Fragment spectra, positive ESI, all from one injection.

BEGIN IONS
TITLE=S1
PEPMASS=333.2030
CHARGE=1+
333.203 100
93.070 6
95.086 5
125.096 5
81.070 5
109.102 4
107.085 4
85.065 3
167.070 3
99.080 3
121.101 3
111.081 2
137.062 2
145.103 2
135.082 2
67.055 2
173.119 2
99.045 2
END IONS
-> Ion formula C18H30NaO4+; adduct and structure open. This ion alone may not settle the call. Elutes at 268 s.
Assigned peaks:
- 67.055: C5H7+
- 81.070: C6H9+
- 85.065: C5H9O+
- 93.070: C7H9+
- 95.086: C7H11+
- 99.045: C5H7O2+
- 99.080: C6H11O+
- 107.085: C8H11+
- 109.102: C8H13+
- 111.081: C7H11O+
- 167.070: C9H11O3+
- 333.203: C18H30NaO4+ (precursor)

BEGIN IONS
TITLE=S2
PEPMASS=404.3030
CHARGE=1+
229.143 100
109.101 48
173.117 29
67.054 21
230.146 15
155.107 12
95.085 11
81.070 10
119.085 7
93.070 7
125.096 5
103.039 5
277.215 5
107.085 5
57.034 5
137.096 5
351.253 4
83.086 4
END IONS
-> Likely formula C21H38O6 ([M+NH4]+, ion C21H42NO6+). Elutes at 264 s.
Assigned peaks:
- 57.034: C3H5O+
- 67.054: C5H7+
- 81.070: C6H9+
- 83.086: C6H11+
- 93.070: C7H9+
- 95.085: C7H11+
- 103.039: C4H7O3+
- 107.085: C8H11+
- 109.101: C8H13+
- 119.085: C9H11+
- 137.096: C9H13O+
- 155.107: C9H15O2+
- 173.117: C9H17O3+
- 229.143: C12H21O4+
- 277.215: C18H29O2+
- 351.253: C21H35O4+ (loss of 2 H2O + NH3)

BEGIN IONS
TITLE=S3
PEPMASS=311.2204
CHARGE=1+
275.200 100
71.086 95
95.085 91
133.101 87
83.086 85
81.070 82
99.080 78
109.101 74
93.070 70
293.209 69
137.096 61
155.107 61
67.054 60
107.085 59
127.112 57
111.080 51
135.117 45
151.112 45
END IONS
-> Ion formula C18H31O4+; adduct and structure open. Elutes at 273 s.
Assigned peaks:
- 67.054: C5H7+
- 71.086: C5H11+
- 81.070: C6H9+
- 83.086: C6H11+
- 93.070: C7H9+
- 95.085: C7H11+
- 99.080: C6H11O+
- 107.085: C8H11+
- 109.101: C8H13+
- 111.080: C7H11O+
- 127.112: C8H15O+
- 133.101: C10H13+
- 135.117: C10H15+
- 137.096: C9H13O+
- 151.112: C10H15O+
- 155.107: C9H15O2+
- 275.200: C18H27O2+ (loss of 2 H2O)
- 293.209: C18H29O3+ (loss of H2O)

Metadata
Organism or sample type: Homo sapiens
Mass spectrometer: Q Exactive
Preparation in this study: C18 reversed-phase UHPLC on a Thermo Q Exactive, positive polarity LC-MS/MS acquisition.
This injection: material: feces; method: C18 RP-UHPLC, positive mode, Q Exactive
Dataset: ONR HumanStudy
MassIVE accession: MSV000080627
